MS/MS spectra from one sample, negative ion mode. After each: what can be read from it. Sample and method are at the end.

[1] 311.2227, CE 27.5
strong (>30%): 311.223 [C18H31O4- precursor]
medium (5-30%): 293.212 [C18H29O3-] 195.139 [C12H19O2-]
weak (<5%): 267.196 211.134 [C12H19O3-] 183.139 [C11H19O2-] 171.102 [C9H15O3-] 167.144 [C11H19O-] 128.084 115.077 [C6H11O2-] 113.097 [C7H13O-] 94.925 61.988 59.014 [C2H3O2-]
Interpretation: Composition C18H31O4-; not identified further. Likely class: Fatty Acyls.

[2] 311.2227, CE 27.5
strong (>30%): 293.212 [C18H29O3-] 183.012
medium (5-30%): 311.224 [C18H31O4- precursor] 294.213 252.171 197.118 [C11H17O3-] 197.027 195.175 [C13H23O-] 185.118 [C10H17O3-] 125.097 [C8H13O-] 97.066 [C6H9O-]
weak (<5%): 251.165 [C15H23O3-] 155.107 [C9H15O2-] 111.009 [C5H3O3-]
Interpretation: Composition C18H31O4-; not identified further. Likely class: Fatty Acyls.

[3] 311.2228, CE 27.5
strong (>30%): 311.223 [C18H31O4- precursor] 293.212 [C18H29O3-]
medium (5-30%): 171.103 [C9H15O3-] 139.113 [C9H15O-]
weak (<5%): 294.216 279.102 249.223 [C17H29O-] 211.134 [C12H19O3-] 201.113 167.108 125.097 121.102 113.097 [C7H13O-] 59.014 [C2H3O2-]
Interpretation: Composition C18H31O4-; not identified further. Likely class: Fatty Acyls.

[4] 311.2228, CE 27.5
strong (>30%): 311.223 [C18H31O4- precursor] 171.103 [C9H15O3-]
medium (5-30%): 293.212 [C18H29O3-] 211.134 [C12H19O3-] 201.114 [C10H17O4-] 185.118 [C10H17O3-] 139.113 [C9H15O-]
weak (<5%): 275.201 [C18H27O2-] 199.134 [C11H19O3-] 197.119 [C11H17O3-] 183.103 [C10H15O3-] 129.092 [C7H13O2-] 127.113 [C8H15O-] 99.081 [C6H11O-]
Interpretation: Composition C18H31O4-; not identified further.

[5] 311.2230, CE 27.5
strong (>30%): 311.222 [C18H31O4- precursor] 249.222 [C17H29O-]
medium (5-30%): 293.212 [C18H29O3-] 183.012
weak (<5%): 267.233 [C17H31O2-] 267.153 265.992 250.226 197.028 191.144 170.882 61.988 59.014 [C2H3O2-] 56.000
Interpretation: Composition C18H31O4-; not identified further. Likely class: Fatty Acyls.

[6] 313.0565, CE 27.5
strong (>30%): 197.045 [C9H9O5-] 153.056 [C8H9O3-] 121.030 [C7H5O2-]
medium (5-30%): 313.058 [C13H13O9- precursor] 193.014 [C9H5O5-] 151.040 [C8H7O3-] 115.004 [C4H3O4-] 71.014 [C3H3O2-]
weak (<5%): 198.049 182.022 138.033 123.009 106.006 59.014
Interpretation: C13H13O9-; most likely C13H14O9 as [M-H]-. No structure assigned. Likely class: Benzene and substituted derivatives.
Structure candidates for C13H14O9 [M-H]-, most likely first: COc1cc(C(=O)OC(CC(=O)O)C(=O)O)cc(OC)c1O (in silico): 0.22 | none of these: 0.78

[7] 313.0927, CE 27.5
strong (>30%): 269.102 227.092 [C11H15O5-] 183.103 [C10H15O3-] 165.093 [C10H13O2-] 59.014 [C2H3O2-]
medium (5-30%): 294.915 209.082 [C11H13O4-] 193.014 [C9H5O5-] 146.931 123.046 [C7H7O2-] 108.022 [C6H4O2-•] 85.066 [C5H9O-] 71.014 [C3H3O2-]
Interpretation: Composition C14H17O8-; not identified further.

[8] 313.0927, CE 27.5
strong (>30%): 193.014 [C9H5O5-] 151.040 [C8H7O3-] 107.050 [C7H7O-] 75.009 [C2H3O3-] 71.014 [C3H3O2-]
medium (5-30%): 194.017 161.046 [C6H9O5-] 113.024 [C5H5O3-] 106.042 101.025 [C4H5O3-] 85.029 [C4H5O2-] 73.029 [C3H5O2-] 72.993 [C2HO3-] 59.014 [C2H3O2-]
Interpretation: C14H17O8-; most likely C14H18O8 as [M-H]-. No structure assigned.
Structure candidates for C14H18O8 [M-H]-, most likely first: O=C(O)Cc1ccc(OC2OC(CO)C(O)C(O)C2O)cc1: 0.40 | none of these: 0.60

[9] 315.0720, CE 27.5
strong (>30%): 315.072 [C13H15O9- precursor] 153.019 [C7H5O4-] 152.011 [C7H4O4-•] 109.030 [C6H5O2-] 108.022 [C6H4O2-•]
medium (5-30%): 195.030 [C9H7O5-] 123.045 [C7H7O2-] 59.014 [C2H3O2-]
weak (<5%): 217.002 153.056 113.024 85.030 75.008 71.014 [C3H3O2-]
Interpretation: C13H15O9-; most likely C13H16O9 as [M-H]-. No structure assigned. Likely class: Organooxygen compounds.
Structure candidates for C13H16O9 [M-H]-, most likely first: gentisic acid 5-O-beta-glucoside, O=C(O)c1cc(OC2OC(CO)C(O)C(O)C2O)ccc1O: 0.15 | Protocatechuic acid 4-O-beta-glucoside, O=C(O)c1ccc(OC2OC(CO)C(O)C(O)C2O)c(O)c1: 0.04 | 2,3-dihydroxybenzoic acid 3-O-glucoside, O=C(O)c1cccc(OC2OC(CO)C(O)C(O)C2O)c1O: 0.03 | 2,5-dihydroxybenzoic acid 2-O-glucoside, O=C(O)c1cc(O)ccc1OC1OC(CO)C(O)C(O)C1O: 0.03 | none of these: 0.75

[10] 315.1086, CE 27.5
strong (>30%): 243.124 [C12H19O5-] 199.134 [C11H19O3-]
medium (5-30%): 315.108 [C14H19O8- precursor]
weak (<5%): 297.097 271.024 265.070 244.127 200.137 124.017 59.014 [C2H3O2-]
Interpretation: C14H19O8-; most likely C14H20O8 as [M-H]-. No structure assigned. Likely class: Carboxylic acids and derivatives.

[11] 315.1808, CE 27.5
strong (>30%): 315.181 [C16H27O6- precursor] 161.046 [C6H9O5-] 113.024 [C5H5O3-] 101.024 [C4H5O3-] 85.029 [C4H5O2-] 73.029 [C3H5O2-] 71.014 [C3H3O2-] 59.014 [C2H3O2-]
medium (5-30%): 159.030 [C6H7O5-] 99.009 [C4H3O3-] 95.014 [C5H3O2-] 83.014 [C4H3O2-] 57.034 [C3H5O-] 55.019 [C3H3O-]
Interpretation: C16H27O6-; most likely C16H28O6 as [M-H]-. No structure assigned. Likely class: Prenol lipids.
Structure candidates for C16H28O6 [M-H]-, most likely first: CC1=CCC(C(C)(C)OC2OC(CO)C(O)C(O)C2O)CC1: 0.05 | CC1(C)C2CCC1(C)C(OC1OC(CO)C(O)C(O)C1O)C2: 0.04 | Perilloside C, C=C(C)C1CCC(COC2OC(CO)C(O)C(O)C2O)CC1: 0.04 | Geranyl beta-D-glucopyranoside, CC(C)=CCCC(C)=CCOC1OC(CO)C(O)C(O)C1O: 0.04 | none of these: 0.83

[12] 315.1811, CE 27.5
strong (>30%): 113.024 [C5H5O3-] 101.024 [C4H5O3-] 85.029 [C4H5O2-] 71.014 [C3H3O2-] 59.014 [C2H3O2-]
medium (5-30%): 161.046 [C6H9O5-] 159.030 [C6H7O5-] 119.035 [C4H7O4-] 99.009 [C4H3O3-] 95.014 [C5H3O2-] 89.024 [C3H5O3-] 83.014 [C4H3O2-] 73.029 [C3H5O2-] 57.034 [C3H5O-]
Interpretation: C16H27O6-; most likely C16H28O6 as [M-H]-. No structure assigned.
Structure candidates for C16H28O6 [M-H]-, most likely first: CC1=CCC(C(C)(C)OC2OC(CO)C(O)C(O)C2O)CC1: 0.05 | CC1(C)C2CCC1(C)C(OC1OC(CO)C(O)C(O)C1O)C2: 0.04 | Perilloside C, C=C(C)C1CCC(COC2OC(CO)C(O)C(O)C2O)CC1: 0.04 | Geranyl beta-D-glucopyranoside, CC(C)=CCCC(C)=CCOC1OC(CO)C(O)C(O)C1O: 0.04 | none of these: 0.83

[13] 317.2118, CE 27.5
strong (>30%): 317.212 [C20H29O3- precursor]
medium (5-30%): 289.217 [C19H29O2-] 122.037 [C7H6O2-•]
weak (<5%): 275.165 [C17H23O3-] 265.143 263.165 [C16H23O3-] 191.108 [C12H15O2-] 177.092 [C11H13O2-] 163.076 [C10H11O2-] 151.040 [C8H7O3-] 149.061 [C9H9O2-] 136.053 135.045 [C8H7O2-] 123.045 [C7H7O2-]
Interpretation: Composition C20H29O3-; not identified further.

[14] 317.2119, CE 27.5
strong (>30%): 317.212 [C20H29O3- precursor] 289.217 [C19H29O2-]
medium (5-30%): 290.221 247.206 [C17H27O-] 122.037
weak (<5%): 123.045 81.035 [C5H5O-]
Interpretation: Composition C20H29O3-; not identified further.

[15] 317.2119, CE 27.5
strong (>30%): 317.212 [C20H29O3- precursor]
medium (5-30%): 289.218 [C19H29O2-] 274.194 [C18H26O2-•] 122.037 [C7H6O2-•] 108.022 [C6H4O2-•]
weak (<5%): 302.187 273.150 [C17H21O3-] 259.134 [C16H19O3-] 205.087 [C12H13O3-] 177.056 [C10H9O3-] 163.040 [C9H7O3-] 150.032 135.045 [C8H7O2-] 95.014 [C5H3O2-]
Interpretation: Composition C20H29O3-; not identified further.

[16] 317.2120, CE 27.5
strong (>30%): 317.212 [C20H29O3- precursor]
medium (5-30%): 315.197 289.217 [C19H29O2-] 122.037 [C7H6O2-•]
weak (<5%): 290.221 271.207 [C19H27O-] 247.206 [C17H27O-] 219.102 [C13H15O3-] 177.056 [C10H9O3-] 163.040 [C9H7O3-] 150.032 [C8H6O3-•] 121.029 [C7H5O2-] 116.928 91.019
Interpretation: Composition C20H29O3-; not identified further.

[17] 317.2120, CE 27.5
strong (>30%): 317.212 [C20H29O3- precursor] 123.045 [C7H7O2-] 81.035 [C5H5O-]
medium (5-30%): 289.217 [C19H29O2-] 122.037
weak (<5%): 249.150 124.048 116.929 61.988
Interpretation: Composition C20H29O3-; not identified further.

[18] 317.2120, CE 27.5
strong (>30%): 317.212 [C20H29O3- precursor]
weak (<5%): 289.218 [C19H29O2-] 263.165 [C16H23O3-] 203.143 165.129 [C11H17O-] 163.076 [C10H11O2-] 149.061 [C9H9O2-] 136.053 [C8H8O2-•] 122.037 [C7H6O2-•] 111.082 [C7H11O-] 95.050 [C6H7O-] 83.050 [C5H7O-] 57.034 [C3H5O-] 55.019 [C3H3O-]
Interpretation: Composition C20H29O3-; not identified further.

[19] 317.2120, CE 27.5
strong (>30%): 317.212 [C20H29O3- precursor]
weak (<5%): 273.222 [C19H29O-] 261.187 [C17H25O2-] 177.056 [C10H9O3-] 136.053 [C8H8O2-•] 133.066 [C9H9O-] 125.025 [C6H5O3-] 123.045 [C7H7O2-] 122.037 [C7H6O2-•] 121.066 [C8H9O-] 120.058 [C8H8O-•] 108.022 [C6H4O2-•] 79.055 [C6H7-] 55.019 [C3H3O-]
Interpretation: Composition C20H29O3-; not identified further.

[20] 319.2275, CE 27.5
strong (>30%): 319.228 [C20H31O3- precursor]
medium (5-30%): 301.217 [C20H29O2-] 249.150 [C15H21O3-]
weak (<5%): 317.213 302.221 250.153 210.268 163.076 149.061 [C9H9O2-] 136.053 122.038 97.066 [C6H9O-] 95.050 [C6H7O-] 55.019 [C3H3O-]
Interpretation: C20H31O3-; most likely C20H32O3 as [M-H]-. No structure assigned.
Structure candidates for C20H32O3 [M-H]-, most likely first: CCCC=CC(O)CCCCCCCc1cc(O)cc(OC)c1 (in silico): 0.12 | none of these: 0.88

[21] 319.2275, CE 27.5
strong (>30%): 319.228 [C20H31O3- precursor]
medium (5-30%): 113.097 [C7H13O-] 55.019 [C3H3O-]
weak (<5%): 195.810 165.128 [C11H17O-] 149.097 [C10H13O-] 149.060 [C9H9O2-] 136.053 [C8H8O2-•] 97.066 [C6H9O-] 95.050 [C6H7O-] 57.034 [C3H5O-]
Interpretation: C20H31O3-; most likely C20H32O3 as [M-H]-. No structure assigned.
Structure candidates for C20H32O3 [M-H]-, most likely first: CCCCCC(=O)CCCCCCCc1cc(O)c(C)c(O)c1 (in silico): 0.19 | CCC(C)CC(C)CC(C)C=C(C)c1oc(=O)c(C)c(O)c1C: 0.04 | none of these: 0.77

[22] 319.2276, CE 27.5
strong (>30%): 319.228 [C20H31O3- precursor]
medium (5-30%): 301.217 [C20H29O2-]
weak (<5%): 317.212 302.222 289.217 [C19H29O2-] 275.202 [C18H27O2-] 249.149 [C15H21O3-] 247.170 [C16H23O2-] 163.077 [C10H11O2-] 149.061 [C9H9O2-] 136.053 [C8H8O2-•] 122.037 95.050 [C6H7O-] 55.019 [C3H3O-]
Interpretation: C20H31O3-; most likely C20H32O3 as [M-H]-. No structure assigned.
Structure candidates for C20H32O3 [M-H]-, most likely first: CCCC(O)C=CCCCCCCCc1cc(O)c(C)c(O)c1 (in silico): 0.12 | none of these: 0.88

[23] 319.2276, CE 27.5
strong (>30%): 319.227 [C20H31O3- precursor] 301.217 [C20H29O2-] 249.149 [C15H21O3-] 122.037 [C7H6O2-•]
medium (5-30%): 135.045 [C8H7O2-]
weak (<5%): 317.212 302.220 250.153 205.123 [C13H17O2-] 191.108 177.092 [C11H13O2-] 163.076 [C10H11O2-] 149.061 [C9H9O2-] 136.053
Interpretation: C20H31O3-; most likely C20H32O3 as [M-H]-. No structure assigned.
Structure candidates for C20H32O3 [M-H]-, most likely first: CCCC=CC(O)CCCCCCCc1cc(O)cc(OC)c1 (in silico): 0.12 | none of these: 0.88

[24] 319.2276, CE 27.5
strong (>30%): 319.228 [C20H31O3- precursor]
medium (5-30%): 135.045 [C8H7O2-] 122.037 [C7H6O2-•]
weak (<5%): 261.149 [C16H21O3-] 205.123 [C13H17O2-] 191.107 [C12H15O2-] 177.092 [C11H13O2-] 163.077 [C10H11O2-] 149.061 [C9H9O2-] 137.024 136.053 93.035
Interpretation: C20H31O3-; most likely C20H32O3 as [M-H]-. No structure assigned. Likely class: Phenols.

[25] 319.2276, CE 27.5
strong (>30%): 319.227 [C20H31O3- precursor] 275.238 [C19H31O-]
medium (5-30%): 277.217 [C18H29O2-] 276.241
Interpretation: C20H31O3-; most likely C20H32O3 as [M-H]-. No structure assigned.
Structure candidates for C20H32O3 [M-H]-, most likely first: 6-Oxocativic acid, CC1=CC(=O)C2C(C)(C)CCCC2(C)C1CCC(C)CC(=O)O: 0.10 | CC1=CC(=O)CC2C1(C)CCC(C)C2(C)CCC(C)CC(=O)O: 0.05 | none of these: 0.85

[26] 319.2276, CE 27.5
strong (>30%): 319.227 [C20H31O3- precursor] 291.233 [C19H31O2-]
medium (5-30%): 122.037 [C7H6O2-•]
weak (<5%): 292.236 150.031 123.046 [C7H7O2-]
Interpretation: C20H31O3-; most likely C20H32O3 as [M-H]-. No structure assigned.
Structure candidates for C20H32O3 [M-H]-, most likely first: CCCCCCCCCCCCCC1=CC(=O)C(C)=C(O)C1=O (in silico): 0.21 | 4-hydroxy-5-methyl-3-tridecylcyclohexa-3,5-diene-1,2-dione, CCCCCCCCCCCCCC1=C(O)C(C)=CC(=O)C1=O: 0.07 | none of these: 0.72

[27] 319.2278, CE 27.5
strong (>30%): 301.217 [C20H29O2-]
medium (5-30%): 319.227 [C20H31O3- precursor] 302.220 147.045 [C9H7O2-]
weak (<5%): 161.061 135.046 134.037
Interpretation: C20H31O3-; most likely C20H32O3 as [M-H]-. No structure assigned.

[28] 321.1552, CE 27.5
strong (>30%): 321.155 [C14H25O8- precursor] 159.103 [C8H15O3-] 59.014 [C2H3O2-]
medium (5-30%): 119.035 [C4H7O4-] 113.097 [C7H13O-] 113.024 [C5H5O3-] 101.024 [C4H5O3-] 89.024 [C3H5O3-] 71.014 [C3H3O2-]
weak (<5%): 160.106 155.108 141.092 [C8H13O2-] 85.029 [C4H5O2-] 79.019
Interpretation: C14H25O8-; most likely C14H26O8 as [M-H]-. No structure assigned. Likely class: Fatty Acyls.
Structure candidates for C14H26O8 [M-H]-, most likely first: CCCCCCC(OC1OC(CO)C(O)C(O)C1O)C(=O)O (in silico): 0.16 | none of these: 0.84

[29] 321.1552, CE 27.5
strong (>30%): 321.155 [C14H25O8- precursor] 89.024 [C3H5O3-] 71.014 [C3H3O2-] 59.014 [C2H3O2-]
medium (5-30%): 159.103 [C8H15O3-] 141.092 [C8H13O2-] 119.035 [C4H7O4-] 113.025 [C5H5O3-] 101.024 [C4H5O3-] 85.029 [C4H5O2-]
weak (<5%): 95.014 83.014 72.993
Interpretation: C14H25O8-; most likely C14H26O8 as [M-H]-. No structure assigned.

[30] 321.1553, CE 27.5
strong (>30%): 321.155 [C14H25O8- precursor] 59.014 [C2H3O2-]
medium (5-30%): 159.103 [C8H15O3-] 141.092 [C8H13O2-] 119.035 [C4H7O4-] 113.025 [C5H5O3-] 101.024 [C4H5O3-] 89.024 [C3H5O3-] 85.029 [C4H5O2-] 71.014 [C3H3O2-]
weak (<5%): 95.014 83.014 73.029
Interpretation: C14H25O8-; most likely C14H26O8 as [M-H]-. No structure assigned.

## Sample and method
Source given for the study: Ardisia japonica
Mass spectrometer: Q Exactive
Study: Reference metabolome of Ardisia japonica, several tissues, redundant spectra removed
